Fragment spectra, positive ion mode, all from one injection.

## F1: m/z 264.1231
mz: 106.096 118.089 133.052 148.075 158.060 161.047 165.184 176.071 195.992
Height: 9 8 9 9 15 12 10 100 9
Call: C14H18NO4+; most likely C14H17NO4 as [M+H]+. No structure assigned. (p = 0.93).
Peak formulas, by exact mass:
- 148.075 = C9H10NO+
- 158.060 = C10H8NO+
- 161.047 = C9H7NO2+•
- 176.071 = C10H10NO2+ (C4H8O2 lost)

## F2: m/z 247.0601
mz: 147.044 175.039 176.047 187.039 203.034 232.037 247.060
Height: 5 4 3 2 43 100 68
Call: C13H11O5+; most likely C13H10O5 as [M+H]+. No structure assigned. (p = 1.00).
Peak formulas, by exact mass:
- 147.044 = C9H7O2+
- 203.034 = C11H7O4+ (C2H4O lost)
- 232.037 = C12H8O5+•
- 247.060 = C13H11O5+ (precursor)
Ranked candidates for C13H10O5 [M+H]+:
- 0.19 Khellol, COc1c2ccoc2cc2oc(CO)cc(=O)c12
- 0.07 5,6-dimethoxyfuro[2,3-h]chromen-2-one, COc1c(OC)c2occc2c2oc(=O)ccc12
- 0.74 something else

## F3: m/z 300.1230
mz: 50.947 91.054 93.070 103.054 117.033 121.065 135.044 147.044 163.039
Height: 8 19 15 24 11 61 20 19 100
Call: [M+H]+, C17H17NO4, O=C(C=Cc1ccc(O)c(O)c1)NCCc1ccc(O)cc1, n-trans-caffeoyltyramine [level 2]. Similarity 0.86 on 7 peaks.
Peak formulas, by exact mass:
- 91.054 = C7H7+ benzyl/tropylium
- 93.070 = C7H9+
- 103.054 = C8H7+
- 117.033 = C8H5O+
- 121.065 = C8H9O+ (*CCc1ccc(O)cc1)
- 135.044 = C8H7O2+ (*C=Cc1ccc(O)c(O)c1)
- 163.039 = C9H7O3+ caffeoyl acylium

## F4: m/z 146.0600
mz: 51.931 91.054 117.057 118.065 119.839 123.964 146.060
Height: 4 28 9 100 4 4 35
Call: Ion formula C9H8NO+; adduct and structure open. (p = 1.00).
Peak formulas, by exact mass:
- 91.054 = C7H7+ (C2HNO lost)
- 118.065 = C8H8N+ (CO lost)
- 146.060 = C9H8NO+ (precursor)

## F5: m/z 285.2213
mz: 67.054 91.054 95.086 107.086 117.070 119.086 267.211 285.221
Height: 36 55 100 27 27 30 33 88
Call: Ion formula C20H29O+; adduct and structure open. (p = 0.99).
Peak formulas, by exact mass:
- 67.054 = C5H7+
- 91.054 = C7H7+
- 95.086 = C7H11+
- 107.086 = C8H11+
- 117.070 = C9H9+
- 119.086 = C9H11+
- 267.211 = C20H27+ (H2O lost)
- 285.221 = C20H29O+ (precursor)

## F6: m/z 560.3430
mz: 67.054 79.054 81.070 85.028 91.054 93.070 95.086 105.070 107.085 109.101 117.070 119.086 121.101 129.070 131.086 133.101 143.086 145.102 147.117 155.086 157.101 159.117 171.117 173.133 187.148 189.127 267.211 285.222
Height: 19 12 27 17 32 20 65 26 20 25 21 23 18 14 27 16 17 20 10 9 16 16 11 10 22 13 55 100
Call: C28H50NO10+; most likely C28H46O10 as [M+NH4]+. No structure assigned. (p = 0.99).
Peak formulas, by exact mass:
- 67.054 = C5H7+
- 79.054 = C6H7+
- 81.070 = C6H9+
- 85.028 = C4H5O2+
- 91.054 = C7H7+
- 93.070 = C7H9+
- 95.086 = C7H11+
- 105.070 = C8H9+
- 107.085 = C8H11+
- 109.101 = C8H13+
- 117.070 = C9H9+
- 119.086 = C9H11+
- 121.101 = C9H13+
- 129.070 = C10H9+
- 131.086 = C10H11+
- 133.101 = C10H13+
- 143.086 = C11H11+
- 145.102 = C11H13+
- 147.117 = C11H15+
- 155.086 = C12H11+
- 157.101 = C12H13+
- 159.117 = C12H15+
- 171.117 = C13H15+
- 173.133 = C13H17+
- 187.148 = C14H19+
- 189.127 = C13H17O+
- 267.211 = C20H27+
- 285.222 = C20H29O+

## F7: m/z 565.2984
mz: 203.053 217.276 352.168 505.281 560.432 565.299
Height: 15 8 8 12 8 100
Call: C28H46NaO10+; most likely C28H46O10 as [M+Na]+. No structure assigned. Likely class: Prenol lipids. This ion alone may not settle the call. (p = 0.92).
Peak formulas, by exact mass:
- 203.053 = C6H12NaO6+
- 505.281 = C28H41O8+ (H5NaO2 lost)
- 565.299 = C28H46NaO10+ (precursor)

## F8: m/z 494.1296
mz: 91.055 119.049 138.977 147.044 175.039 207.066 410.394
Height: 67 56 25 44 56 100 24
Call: Formula only (level 4): ion C22H24NO12+; adduct uncertain.
Peak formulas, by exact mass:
- 91.055 = C7H7+
- 119.049 = C8H7O+
- 147.044 = C9H7O2+
- 175.039 = C10H7O3+
- 207.066 = C11H11O4+

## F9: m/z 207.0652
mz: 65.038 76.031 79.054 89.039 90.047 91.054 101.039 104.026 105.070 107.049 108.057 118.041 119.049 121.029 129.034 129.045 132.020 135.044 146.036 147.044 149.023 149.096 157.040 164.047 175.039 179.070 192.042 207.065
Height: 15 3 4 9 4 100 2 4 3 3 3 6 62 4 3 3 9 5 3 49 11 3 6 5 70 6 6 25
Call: Ion formula C11H11O4+; adduct and structure open. (p = 1.00).
Peak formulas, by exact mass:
- 65.038 = C5H5+
- 79.054 = C6H7+
- 89.039 = C7H5+
- 91.054 = C7H7+
- 119.049 = C8H7O+ (C3H4O3 lost)
- 135.044 = C8H7O2+ (C3H4O2 lost)
- 147.044 = C9H7O2+ (C2H4O2 lost)
- 149.023 = C8H5O3+ (C3H6O lost)
- 175.039 = C10H7O3+ (CH4O lost)
- 179.070 = C10H11O3+ (CO lost)
- 207.065 = C11H11O4+ (precursor)

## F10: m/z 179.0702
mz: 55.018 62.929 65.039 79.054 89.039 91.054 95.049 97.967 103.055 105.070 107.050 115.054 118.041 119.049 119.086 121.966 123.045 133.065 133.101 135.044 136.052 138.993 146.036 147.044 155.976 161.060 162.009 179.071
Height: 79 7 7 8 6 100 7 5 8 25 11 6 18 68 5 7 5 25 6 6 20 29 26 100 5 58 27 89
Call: C10H11O3+; most likely C10H10O3 as [M+H]+. No structure assigned. (p = 0.95).
Peak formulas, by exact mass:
- 55.018 = C3H3O+
- 65.039 = C5H5+
- 79.054 = C6H7+
- 89.039 = C7H5+ (C3H6O3 lost)
- 91.054 = C7H7+ (C3H4O3 lost)
- 95.049 = C6H7O+ (C4H4O2 lost)
- 103.055 = C8H7+ (C2H4O3 lost)
- 105.070 = C8H9+ (C2H2O3 lost)
- 107.050 = C7H7O+ (C3H4O2 lost)
- 115.054 = C9H7+ (CH2O2 + H2O lost)
- 118.041 = C8H6O+•
- 119.049 = C8H7O+ (C2H4O2 lost)
- 123.045 = C7H7O2+ (C3H4O lost)
- 133.065 = C9H9O+ (CH2O2 lost)
- 135.044 = C8H7O2+ (C2H4O lost)
- 136.052 = C8H8O2+•
- 146.036 = C9H6O2+•
- 147.044 = C9H7O2+ (CH4O lost)
- 161.060 = C10H9O2+ (H2O lost)
- 179.071 = C10H11O3+ (precursor)
Ranked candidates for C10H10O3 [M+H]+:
- 0.11 Coniferyl aldehyde, COc1cc(C=CC=O)ccc1O
- 0.06 7-methoxy-2H-chromen-8-ol, COc1ccc2c(c1O)OCC=C2
- 0.03 3-(3-hydroxy-4-methoxyphenyl)prop-2-enal, COc1ccc(C=CC=O)cc1O
- 0.80 something else

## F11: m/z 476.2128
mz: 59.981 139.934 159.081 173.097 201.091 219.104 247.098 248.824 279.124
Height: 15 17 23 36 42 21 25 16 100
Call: Ion formula C21H34NO11+; adduct and structure open. (p = 0.99).
Peak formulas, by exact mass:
- 159.081 = C11H11O+
- 173.097 = C12H13O+
- 201.091 = C13H13O2+
- 219.104 = C16H13N+•
- 279.124 = C15H19O5+

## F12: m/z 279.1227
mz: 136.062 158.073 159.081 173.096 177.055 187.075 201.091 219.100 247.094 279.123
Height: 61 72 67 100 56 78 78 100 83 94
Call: Ion formula C15H19O5+; adduct and structure open. (p = 1.00).
Peak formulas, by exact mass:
- 158.073 = C11H10O+•
- 159.081 = C11H11O+
- 173.096 = C12H13O+
- 177.055 = C10H9O3+
- 187.075 = C12H11O2+ (C3H8O3 lost)
- 201.091 = C13H13O2+ (C2H6O3 lost)
- 279.123 = C15H19O5+ (precursor)

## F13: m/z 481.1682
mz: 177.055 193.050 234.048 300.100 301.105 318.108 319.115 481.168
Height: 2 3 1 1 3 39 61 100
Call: C21H30NaO11+; most likely C21H30O11 as [M+Na]+. No structure assigned. (p = 0.99).
Peak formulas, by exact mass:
- 193.050 = C10H9O4+
- 301.105 = C15H18NaO5+
- 318.108 = C15H19NaO6+•
- 319.115 = C15H20NaO6+
- 481.168 = C21H30NaO11+ (precursor)

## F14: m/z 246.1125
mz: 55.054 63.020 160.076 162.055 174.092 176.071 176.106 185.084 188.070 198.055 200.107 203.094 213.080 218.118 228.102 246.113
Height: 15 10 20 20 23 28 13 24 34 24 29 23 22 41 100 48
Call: Ion formula C14H16NO3+; adduct and structure open. (p = 1.00).
Peak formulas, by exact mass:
- 55.054 = C4H7+
- 160.076 = C10H10NO+ (C4H6O2 lost)
- 162.055 = C9H8NO2+ (C5H8O lost)
- 174.092 = C11H12NO+ (C3H4O2 lost)
- 176.071 = C10H10NO2+ (C4H6O lost)
- 176.106 = C11H14NO+ (C3H2O2 lost)
- 185.084 = C12H11NO+•
- 188.070 = C11H10NO2+ (C3H6O lost)
- 198.055 = C12H8NO2+ (C2H8O lost)
- 200.107 = C13H14NO+ (CH2O2 lost)
- 203.094 = C12H13NO2+•
- 218.118 = C13H16NO2+ (CO lost)
- 228.102 = C14H14NO2+ (H2O lost)
- 246.113 = C14H16NO3+ (precursor)

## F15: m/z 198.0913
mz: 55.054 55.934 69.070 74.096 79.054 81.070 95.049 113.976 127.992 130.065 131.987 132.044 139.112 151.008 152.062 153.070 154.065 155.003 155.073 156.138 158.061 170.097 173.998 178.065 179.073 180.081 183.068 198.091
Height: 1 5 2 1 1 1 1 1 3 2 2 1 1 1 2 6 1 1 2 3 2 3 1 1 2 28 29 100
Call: Ion formula C13H12NO+; adduct and structure open. (p = 1.00).
Peak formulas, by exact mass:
- 55.054 = C4H7+
- 130.065 = C9H8N+ (C4H4O lost)
- 132.044 = C8H6NO+ (C5H6 lost)
- 153.070 = C12H9+ (CH3NO lost)
- 154.065 = C11H8N+ (C2H4O lost)
- 158.061 = C10H8NO+ (C3H4 lost)
- 170.097 = C12H12N+ (CO lost)
- 180.081 = C13H10N+ (H2O lost)
- 183.068 = C12H9NO+•
- 198.091 = C13H12NO+ (precursor)

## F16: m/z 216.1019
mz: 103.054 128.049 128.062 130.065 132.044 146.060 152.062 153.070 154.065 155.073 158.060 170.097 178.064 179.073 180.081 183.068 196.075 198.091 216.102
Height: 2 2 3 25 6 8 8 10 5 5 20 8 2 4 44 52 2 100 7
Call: C13H14NO2+; most likely C13H13NO2 as [M+H]+. No structure assigned. (p = 0.88).
Peak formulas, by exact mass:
- 130.065 = C9H8N+ (C4H6O2 lost)
- 132.044 = C8H6NO+ (C5H8O lost)
- 146.060 = C9H8NO+ (C4H6O lost)
- 153.070 = C12H9+ (CH5NO2 lost)
- 154.065 = C11H8N+ (C2H6O2 lost)
- 158.060 = C10H8NO+ (C3H6O lost)
- 170.097 = C12H12N+ (CH2O2 lost)
- 180.081 = C13H10N+ (2 H2O lost)
- 183.068 = C12H9NO+•
- 198.091 = C13H12NO+ (H2O lost)
- 216.102 = C13H14NO2+ (precursor)

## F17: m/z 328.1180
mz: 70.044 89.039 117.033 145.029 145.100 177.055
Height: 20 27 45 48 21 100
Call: Ion formula C18H18NO5+; adduct and structure open. (p = 1.00).
Peak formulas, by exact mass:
- 89.039 = C7H5+
- 117.033 = C8H5O+
- 145.029 = C9H5O2+
- 145.100 = C11H13+
- 177.055 = C10H9O3+

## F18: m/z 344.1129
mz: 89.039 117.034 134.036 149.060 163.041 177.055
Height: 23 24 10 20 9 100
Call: Ion formula C18H18NO6+; adduct and structure open. (p = 1.00).
Peak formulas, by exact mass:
- 89.039 = C7H5+
- 117.034 = C8H5O+
- 134.036 = C8H6O2+•
- 149.060 = C9H9O2+
- 177.055 = C10H9O3+

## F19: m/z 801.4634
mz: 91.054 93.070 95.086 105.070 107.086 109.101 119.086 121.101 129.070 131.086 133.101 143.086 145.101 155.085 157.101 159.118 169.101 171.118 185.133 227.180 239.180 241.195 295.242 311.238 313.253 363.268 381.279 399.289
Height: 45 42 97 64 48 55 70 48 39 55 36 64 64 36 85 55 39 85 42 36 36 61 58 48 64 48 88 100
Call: Ion formula C41H69O15+; adduct and structure open. (p = 0.95).
Peak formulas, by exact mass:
- 91.054 = C7H7+
- 93.070 = C7H9+
- 95.086 = C7H11+
- 105.070 = C8H9+
- 107.086 = C8H11+
- 109.101 = C8H13+
- 119.086 = C9H11+
- 121.101 = C9H13+
- 129.070 = C10H9+
- 131.086 = C10H11+
- 133.101 = C10H13+
- 143.086 = C11H11+
- 145.101 = C11H13+
- 155.085 = C12H11+
- 157.101 = C12H13+
- 159.118 = C12H15+
- 169.101 = C13H13+
- 171.118 = C13H15+
- 185.133 = C14H17+
- 227.180 = C17H23+
- 239.180 = C18H23+
- 241.195 = C18H25+
- 295.242 = C22H31+
- 311.238 = C22H31O+
- 313.253 = C22H33O+
- 363.268 = C26H35O+
- 381.279 = C26H37O2+
- 399.289 = C26H39O3+

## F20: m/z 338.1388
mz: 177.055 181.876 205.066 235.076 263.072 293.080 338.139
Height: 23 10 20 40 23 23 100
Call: Ion formula C20H20NO4+; adduct and structure open. (p = 1.00).
Peak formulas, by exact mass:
- 177.055 = C10H9O3+
- 205.066 = C15H9O+
- 235.076 = C16H11O2+
- 293.080 = C18H13O4+ (C2H7N lost)
- 338.139 = C20H20NO4+ (precursor)
